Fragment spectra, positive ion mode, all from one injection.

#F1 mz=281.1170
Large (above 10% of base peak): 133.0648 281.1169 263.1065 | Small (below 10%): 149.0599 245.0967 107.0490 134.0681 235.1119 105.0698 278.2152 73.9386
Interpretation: Composition C18H17O3+; not identified further. Likely class: Furanoid lignans. Confidence 0.98. RT = 3.6 min.
Fragment ions: 281.1169 precursor | 263.1065 C18H15O2+ loss of H2O | 245.0967 C18H13O+ loss of 2 H2O | 149.0599 C9H9O2+ | 133.0648 C9H9O+ | 107.0490 C7H7O+

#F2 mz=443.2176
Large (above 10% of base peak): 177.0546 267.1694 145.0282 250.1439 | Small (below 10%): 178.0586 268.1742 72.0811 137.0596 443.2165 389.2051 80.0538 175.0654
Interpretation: Composition C24H31N2O6+; not identified further. Likely class: Cinnamic acids and derivatives. Confidence 0.95. RT = 3.6 min.
Fragment ions: 443.2165 precursor | 267.1694 C14H23N2O3+ | 250.1439 C14H20NO3+ | 177.0546 C10H9O3+ | 145.0282 C9H5O2+

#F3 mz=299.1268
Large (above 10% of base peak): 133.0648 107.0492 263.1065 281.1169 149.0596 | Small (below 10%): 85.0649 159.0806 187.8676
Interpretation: [M+H]+ of Enterolactone (C18H18O4); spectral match. Oc1cccc(CC2C(=O)OCC2Cc2cccc(O)c2)c1. Belongs to Lignans, neolignans and related compounds / Furanoid lignans. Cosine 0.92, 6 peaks. RT = 3.6 min.
Fragment ions: 281.1169 C18H17O3+ loss of H2O | 263.1065 C18H15O2+ loss of 2 H2O | 159.0806 C11H11O+ | 149.0596 C9H9O2+ | 133.0648 C9H9O+ | 107.0492 C7H7O+ (*Cc1cccc(O)c1)

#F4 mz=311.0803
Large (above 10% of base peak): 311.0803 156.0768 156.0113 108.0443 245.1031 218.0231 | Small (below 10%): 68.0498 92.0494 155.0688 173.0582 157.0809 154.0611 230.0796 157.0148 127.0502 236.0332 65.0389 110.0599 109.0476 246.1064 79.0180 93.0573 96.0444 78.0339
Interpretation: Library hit: Sulfadimethoxine; C12H14N4O4S; [M+H]+; COc1cc(NS(=O)(=O)c2ccc(N)cc2)nc(OC)n1. The spectrum does not separate it from Sulfadoxine (COc1ncnc(NS(=O)(=O)c2ccc(N)cc2)c1OC). Belongs to Benzenoids / Benzene and substituted derivatives. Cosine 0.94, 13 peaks. RT = 3.6 min.
Fragment ions: 311.0803 precursor | 245.1031 C12H13N4O2+ loss of H2O2S | 218.0231 C6H8N3O4S+ loss of C6H7N | 156.0768 C6H10N3O2+ | 156.0113 C6H6NO2S+ | 154.0611 C6H8N3O2+ | 127.0502 C5H7N2O2+ | 110.0599 C6H8NO+ | 108.0443 C6H6NO+ | 92.0494 C6H6N+ | 65.0389 C5H5+

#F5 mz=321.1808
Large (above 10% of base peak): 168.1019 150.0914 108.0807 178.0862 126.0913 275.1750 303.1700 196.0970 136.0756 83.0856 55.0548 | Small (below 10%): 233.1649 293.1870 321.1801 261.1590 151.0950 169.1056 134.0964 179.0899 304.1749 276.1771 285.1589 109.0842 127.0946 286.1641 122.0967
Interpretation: C17H25N2O4+; most likely C17H24N2O4 as [M+H]+. No structure assigned. Confidence 0.92. RT = 3.6 min.
Fragment ions: 321.1801 precursor | 303.1700 C17H23N2O3+ loss of H2O | 293.1870 C16H25N2O3+ loss of CO | 275.1750 C16H23N2O2+ loss of CH2O2 | 261.1590 C15H21N2O2+ loss of C2H4O2 | 233.1649 C14H21N2O+ loss of C3H4O3 | 196.0970 C10H14NO3+ | 178.0862 C10H12NO2+ | 168.1019 C9H14NO2+ | 150.0914 C9H12NO+ | 136.0756 C8H10NO+ | 134.0964 C9H12N+ | 126.0913 C7H12NO+ | 108.0807 C7H10N+ | 83.0856 C6H11+ | 55.0548 C4H7+

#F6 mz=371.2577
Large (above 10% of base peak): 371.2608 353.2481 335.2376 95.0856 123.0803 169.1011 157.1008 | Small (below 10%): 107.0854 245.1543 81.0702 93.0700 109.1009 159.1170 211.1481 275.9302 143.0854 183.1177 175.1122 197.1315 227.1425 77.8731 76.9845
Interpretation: No confident match or formula. RT = 3.7 min

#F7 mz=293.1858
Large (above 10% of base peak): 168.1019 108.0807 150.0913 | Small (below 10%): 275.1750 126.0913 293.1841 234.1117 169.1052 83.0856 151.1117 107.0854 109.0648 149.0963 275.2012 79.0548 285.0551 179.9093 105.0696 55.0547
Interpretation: Composition C16H25N2O3+; not identified further. Confidence 0.98. RT = 3.7 min.
Fragment ions: 293.1841 precursor | 275.1750 C16H23N2O2+ loss of H2O | 168.1019 C9H14NO2+ | 150.0913 C9H12NO+ | 126.0913 C7H12NO+ | 108.0807 C7H10N+

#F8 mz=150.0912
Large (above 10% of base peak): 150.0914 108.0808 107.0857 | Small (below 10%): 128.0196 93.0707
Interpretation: C9H12NO+; most likely C9H11NO as [M+H]+. No structure assigned. Confidence 0.91. RT = 3.7 min.
Ranked candidates for C9H11NO [M+H]+: 4`-Methylacetanilide, CC(=O)Nc1ccc(C)cc1 (0.16) | 2`-Methylacetanilide, CC(=O)Nc1ccccc1C (0.06) | 3'-Methylacetanilide, CC(=O)Nc1cccc(C)c1 (0.04) | something else (0.74)
Fragment ions: 150.0914 precursor | 108.0808 C7H10N+ loss of C2H2O | 107.0857 C8H11+ loss of HNCO | 93.0707 C7H9+ loss of C2H3NO

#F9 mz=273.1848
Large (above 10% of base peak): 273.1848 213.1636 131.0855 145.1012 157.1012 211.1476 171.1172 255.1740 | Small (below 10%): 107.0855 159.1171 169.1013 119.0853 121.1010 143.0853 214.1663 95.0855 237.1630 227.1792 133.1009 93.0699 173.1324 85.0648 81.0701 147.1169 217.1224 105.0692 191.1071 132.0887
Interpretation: Composition C18H25O2+; not identified further. Confidence 1.00. RT = 3.7 min.
Ranked candidates for C18H24O2 [M+H]+: CC1(CC(=O)O)CCCC2(C)c3ccccc3CCC12 (in silico) (0.09) | COC(=O)C1(C)CCCC2(C)c3ccccc3CCC12 (0.04) | Cc1ccc2c(c1)C1(C)CCCC(C)(C(=O)O)C1CC2 (0.03) | something else (0.84)
Fragment ions: 273.1848 precursor | 255.1740 C18H23O+ loss of H2O | 237.1630 C18H21+ loss of 2 H2O | 227.1792 C17H23+ loss of CH2O2 | 213.1636 C16H21+ loss of C2H4O2 | 211.1476 C16H19+ loss of C2H6O2 | 171.1172 C13H15+ | 169.1013 C13H13+ | 159.1171 C12H15+ | 157.1012 C12H13+ | 145.1012 C11H13+ | 143.0853 C11H11+ | 133.1009 C10H13+ | 131.0855 C10H11+ | 121.1010 C9H13+ | 119.0853 C9H11+ | 107.0855 C8H11+ | 95.0855 C7H11+ | 93.0699 C7H9+

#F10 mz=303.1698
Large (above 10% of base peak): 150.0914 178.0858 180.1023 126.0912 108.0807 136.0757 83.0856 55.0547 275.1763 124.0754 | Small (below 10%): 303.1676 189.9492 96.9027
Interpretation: Composition C17H23N2O3+; not identified further. Confidence 0.99. RT = 3.7 min.
Fragment ions: 303.1676 precursor | 275.1763 C16H23N2O2+ loss of CO | 180.1023 C10H14NO2+ | 178.0858 C10H12NO2+ | 150.0914 C9H12NO+ | 136.0757 C8H10NO+ | 126.0912 C7H12NO+ | 124.0754 C7H10NO+ | 108.0807 C7H10N+ | 83.0856 C6H11+ | 55.0547 C4H7+

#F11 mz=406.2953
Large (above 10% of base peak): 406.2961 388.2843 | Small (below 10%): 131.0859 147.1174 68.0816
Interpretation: Composition C24H40NO4+; not identified further. Confidence 0.99. RT = 3.7 min.
Fragment ions: 406.2961 precursor | 388.2843 C24H38NO3+ loss of H2O | 147.1174 C11H15+ | 131.0859 C10H11+

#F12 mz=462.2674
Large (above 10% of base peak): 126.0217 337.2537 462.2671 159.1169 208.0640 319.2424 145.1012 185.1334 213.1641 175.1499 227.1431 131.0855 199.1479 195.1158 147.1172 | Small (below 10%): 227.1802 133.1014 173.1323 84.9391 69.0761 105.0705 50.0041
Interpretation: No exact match. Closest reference: taurohyocholic acid, CC(CCC(=O)NCCS(=O)(=O)O)C1CCC2C3C(O)C(O)C4CC(O)CCC4(C)C3CCC12C ([M+H-2H2O]+ 480.2778), shifted by -18.0106 (-H2O). Ion formula C26H40NO4S+. The link is tentative. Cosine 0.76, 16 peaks. RT = 3.7 min.
Fragment ions: 462.2671 precursor | 337.2537 C24H33O+ | 319.2424 C24H31+ | 227.1802 C17H23+ | 227.1431 C16H19O+ | 213.1641 C16H21+ | 208.0640 C7H14NO4S+ | 199.1479 C15H19+ | 185.1334 C14H17+ | 173.1323 C13H17+ | 159.1169 C12H15+ | 147.1172 C11H15+ | 145.1012 C11H13+ | 133.1014 C10H13+ | 126.0217 C2H8NO3S+ | 105.0705 C8H9+

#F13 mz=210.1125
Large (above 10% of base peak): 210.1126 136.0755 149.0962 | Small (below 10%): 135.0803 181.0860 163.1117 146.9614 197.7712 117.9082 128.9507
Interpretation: C11H16NO3+; most likely C11H15NO3 as [M+H]+. No structure assigned. Confidence 0.96. RT = 3.8 min.
Fragment ions: 210.1126 precursor | 181.0860 C10H13O3+ loss of CH3N | 149.0962 C10H13O+ loss of CH3NO2 | 136.0755 C8H10NO+ loss of C3H6O2 | 135.0803 C9H11O+ loss of C2H5NO2

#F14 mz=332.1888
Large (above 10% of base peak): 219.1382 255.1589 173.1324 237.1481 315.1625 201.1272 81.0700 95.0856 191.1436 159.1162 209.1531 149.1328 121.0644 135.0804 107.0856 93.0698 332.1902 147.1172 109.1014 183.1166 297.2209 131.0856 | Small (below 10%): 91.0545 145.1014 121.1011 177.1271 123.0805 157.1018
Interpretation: Composition C16H30NO4S+; not identified further. Confidence 0.90. RT = 3.9 min.
Fragment ions: 332.1902 precursor | 315.1625 C16H27O4S+ loss of NH3 | 255.1589 C14H23O4+ loss of C2H7NS | 237.1481 C14H21O3+ loss of C2H9NOS | 219.1382 C14H19O2+ | 209.1531 C13H21O2+ | 201.1272 C14H17O+ | 191.1436 C13H19O+ | 183.1166 C14H15+ | 177.1271 C12H17O+ | 173.1324 C13H17+ | 159.1162 C12H15+ | 157.1018 C12H13+ | 149.1328 C11H17+ | 147.1172 C11H15+ | 145.1014 C11H13+ | 135.0804 C9H11O+ | 131.0856 C10H11+ | 123.0805 C8H11O+ | 121.1011 C9H13+ | 121.0644 C8H9O+ | 109.1014 C8H13+ | 107.0856 C8H11+ | 95.0856 C7H11+ | 93.0698 C7H9+ | 91.0545 C7H7+ | 81.0700 C6H9+

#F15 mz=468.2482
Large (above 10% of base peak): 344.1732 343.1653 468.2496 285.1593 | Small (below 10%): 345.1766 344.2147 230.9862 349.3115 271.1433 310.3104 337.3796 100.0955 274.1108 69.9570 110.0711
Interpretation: Unknown. RT = 3.9 min

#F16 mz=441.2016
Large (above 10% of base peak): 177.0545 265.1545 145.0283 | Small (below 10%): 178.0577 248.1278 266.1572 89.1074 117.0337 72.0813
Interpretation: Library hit: Diferuloyl putrescine; C24H28N2O6; [M+H]+; COc1cc(C=CC(=O)NCCCCNC(=O)C=Cc2ccc(O)c(OC)c2)ccc1O. (Phenols). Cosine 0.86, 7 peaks. RT = 3.9 min.
Fragment ions: 265.1545 C14H21N2O3+ (*NCCCCNC(=O)C=Cc1ccc(O)c(OC)c1) | 248.1278 C14H18NO3+ (*CCCCNC(=O)C=Cc1ccc(O)c(OC)c1) | 177.0545 C10H9O3+ feruloyl acylium | 145.0283 C9H5O2+ | 117.0337 C8H5O+

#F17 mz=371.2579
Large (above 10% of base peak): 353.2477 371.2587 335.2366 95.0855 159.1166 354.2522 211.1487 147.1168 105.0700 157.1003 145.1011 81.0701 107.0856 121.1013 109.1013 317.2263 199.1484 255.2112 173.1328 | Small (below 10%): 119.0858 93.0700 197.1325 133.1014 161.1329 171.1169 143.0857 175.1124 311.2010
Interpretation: Composition C24H35O3+; not identified further. Likely class: Steroids and steroid derivatives. Confidence 1.00. RT = 3.9 min.
Fragment ions: 371.2587 precursor | 353.2477 C24H33O2+ loss of H2O | 335.2366 C24H31O+ loss of 2 H2O | 317.2263 C24H29+ loss of 3 H2O | 311.2010 C21H27O2+ loss of C3H8O | 255.2112 C19H27+ | 211.1487 C16H19+ | 199.1484 C15H19+ | 197.1325 C15H17+ | 175.1124 C12H15O+ | 173.1328 C13H17+ | 171.1169 C13H15+ | 161.1329 C12H17+ | 159.1166 C12H15+ | 157.1003 C12H13+ | 147.1168 C11H15+ | 145.1011 C11H13+ | 143.0857 C11H11+ | 133.1014 C10H13+ | 121.1013 C9H13+ | 119.0858 C9H11+ | 109.1013 C8H13+ | 107.0856 C8H11+ | 105.0700 C8H9+ | 95.0855 C7H11+ | 93.0700 C7H9+ | 81.0701 C6H9+

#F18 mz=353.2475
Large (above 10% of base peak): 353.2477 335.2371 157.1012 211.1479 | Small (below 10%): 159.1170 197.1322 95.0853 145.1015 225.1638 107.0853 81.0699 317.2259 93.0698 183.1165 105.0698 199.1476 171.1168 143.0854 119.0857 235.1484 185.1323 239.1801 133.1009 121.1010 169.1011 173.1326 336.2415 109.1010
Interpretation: Composition C24H33O2+; not identified further. Likely class: Steroids and steroid derivatives. Confidence 0.99. Possibly an in-source product of F17. RT = 3.9 min.
Fragment ions: 353.2477 precursor | 335.2371 C24H31O+ loss of H2O | 317.2259 C24H29+ loss of 2 H2O | 239.1801 C18H23+ | 235.1484 C18H19+ | 225.1638 C17H21+ | 211.1479 C16H19+ | 199.1476 C15H19+ | 197.1322 C15H17+ | 185.1323 C14H17+ | 183.1165 C14H15+ | 173.1326 C13H17+ | 171.1168 C13H15+ | 169.1011 C13H13+ | 159.1170 C12H15+ | 157.1012 C12H13+ | 145.1015 C11H13+ | 143.0854 C11H11+ | 133.1009 C10H13+ | 121.1010 C9H13+ | 119.0857 C9H11+ | 109.1010 C8H13+ | 107.0853 C8H11+ | 105.0698 C8H9+ | 95.0853 C7H11+ | 93.0698 C7H9+ | 81.0699 C6H9+

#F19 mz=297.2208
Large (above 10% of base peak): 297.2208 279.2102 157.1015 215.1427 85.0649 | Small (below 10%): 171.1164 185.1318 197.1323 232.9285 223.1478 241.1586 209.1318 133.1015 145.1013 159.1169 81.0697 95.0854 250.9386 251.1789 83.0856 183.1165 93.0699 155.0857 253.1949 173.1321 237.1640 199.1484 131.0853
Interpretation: Composition C21H29O+; not identified further. Confidence 0.96. RT = 4.0 min.
Fragment ions: 297.2208 precursor | 279.2102 C21H27+ loss of H2O | 253.1949 C19H25+ loss of C2H4O | 251.1789 C19H23+ loss of C2H6O | 241.1586 C17H21O+ loss of C4H8 | 237.1640 C18H21+ loss of C3H8O | 223.1478 C17H19+ loss of C4H10O | 215.1427 C15H19O+ loss of C6H10 | 209.1318 C16H17+ loss of C5H12O | 199.1484 C15H19+ loss of C6H10O | 197.1323 C15H17+ | 185.1318 C14H17+ | 183.1165 C14H15+ | 173.1321 C13H17+ | 171.1164 C13H15+ | 159.1169 C12H15+ | 157.1015 C12H13+ | 155.0857 C12H11+ | 145.1013 C11H13+ | 133.1015 C10H13+ | 131.0853 C10H11+ | 95.0854 C7H11+ | 93.0699 C7H9+ | 85.0649 C5H9O+ | 83.0856 C6H11+ | 81.0697 C6H9+

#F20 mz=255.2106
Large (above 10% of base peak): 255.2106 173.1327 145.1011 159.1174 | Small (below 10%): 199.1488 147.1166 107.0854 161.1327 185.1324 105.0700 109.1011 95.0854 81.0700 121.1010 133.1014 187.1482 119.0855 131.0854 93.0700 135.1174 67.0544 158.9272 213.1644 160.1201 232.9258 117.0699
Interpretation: Composition C19H27+; not identified further. Likely class: Steroids and steroid derivatives. Confidence 1.00. RT = 4.0 min.
Fragment ions: 255.2106 precursor | 213.1644 C16H21+ loss of C3H6 | 199.1488 C15H19+ loss of C4H8 | 187.1482 C14H19+ loss of C5H8 | 185.1324 C14H17+ loss of C5H10 | 173.1327 C13H17+ loss of C6H10 | 161.1327 C12H17+ loss of C7H10 | 159.1174 C12H15+ loss of C7H12 | 147.1166 C11H15+ | 145.1011 C11H13+ | 135.1174 C10H15+ | 133.1014 C10H13+ | 131.0854 C10H11+ | 121.1010 C9H13+ | 119.0855 C9H11+ | 117.0699 C9H9+ | 109.1011 C8H13+ | 107.0854 C8H11+ | 105.0700 C8H9+ | 95.0854 C7H11+ | 93.0700 C7H9+ | 81.0700 C6H9+ | 67.0544 C5H7+

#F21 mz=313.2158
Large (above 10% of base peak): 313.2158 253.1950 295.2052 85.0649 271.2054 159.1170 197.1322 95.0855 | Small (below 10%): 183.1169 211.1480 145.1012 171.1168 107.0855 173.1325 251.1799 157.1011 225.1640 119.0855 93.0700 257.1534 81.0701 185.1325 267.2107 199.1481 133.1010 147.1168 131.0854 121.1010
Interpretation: Composition C21H29O2+; not identified further. Confidence 1.00. RT = 4.1 min.
Fragment ions: 313.2158 precursor | 295.2052 C21H27O+ loss of H2O | 271.2054 C19H27O+ loss of C2H2O | 267.2107 C20H27+ loss of CH2O2 | 257.1534 C17H21O2+ loss of C4H8 | 253.1950 C19H25+ loss of C2H4O2 | 251.1799 C19H23+ loss of C2H6O2 | 225.1640 C17H21+ loss of C4H8O2 | 211.1480 C16H19+ | 199.1481 C15H19+ | 197.1322 C15H17+ | 185.1325 C14H17+ | 183.1169 C14H15+ | 173.1325 C13H17+ | 171.1168 C13H15+ | 159.1170 C12H15+ | 157.1011 C12H13+ | 147.1168 C11H15+ | 145.1012 C11H13+ | 133.1010 C10H13+ | 131.0854 C10H11+ | 121.1010 C9H13+ | 119.0855 C9H11+ | 107.0855 C8H11+ | 95.0855 C7H11+ | 93.0700 C7H9+ | 85.0649 C5H9O+ | 81.0701 C6H9+

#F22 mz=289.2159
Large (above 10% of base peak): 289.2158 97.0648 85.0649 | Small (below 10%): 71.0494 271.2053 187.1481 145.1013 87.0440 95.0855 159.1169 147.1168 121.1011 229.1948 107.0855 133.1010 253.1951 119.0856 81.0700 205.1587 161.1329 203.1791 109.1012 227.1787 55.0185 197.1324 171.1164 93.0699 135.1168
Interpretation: Composition C19H29O2+; not identified further. Confidence 1.00. RT = 4.1 min.
Fragment ions: 289.2158 precursor | 271.2053 C19H27O+ loss of H2O | 253.1951 C19H25+ loss of 2 H2O | 229.1948 C17H25+ loss of C2H4O2 | 227.1787 C17H23+ loss of C2H6O2 | 205.1587 C14H21O+ loss of C5H8O | 203.1791 C15H23+ loss of C4H6O2 | 187.1481 C14H19+ | 171.1164 C13H15+ | 161.1329 C12H17+ | 159.1169 C12H15+ | 147.1168 C11H15+ | 145.1013 C11H13+ | 133.1010 C10H13+ | 121.1011 C9H13+ | 119.0856 C9H11+ | 109.1012 C8H13+ | 107.0855 C8H11+ | 97.0648 C6H9O+ | 95.0855 C7H11+ | 93.0699 C7H9+ | 87.0440 C4H7O2+ | 85.0649 C5H9O+ | 81.0700 C6H9+ | 71.0494 C4H7O+ | 55.0185 C3H3O+

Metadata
Sample origin: Rattus
Acquired on: Q Exactive
Preparation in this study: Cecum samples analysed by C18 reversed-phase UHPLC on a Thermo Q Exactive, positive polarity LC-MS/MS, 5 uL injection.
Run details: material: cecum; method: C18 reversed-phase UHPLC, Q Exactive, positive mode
Dataset: SEED - Rat Cecum
Keywords: SEED, CMI, rat, cecum
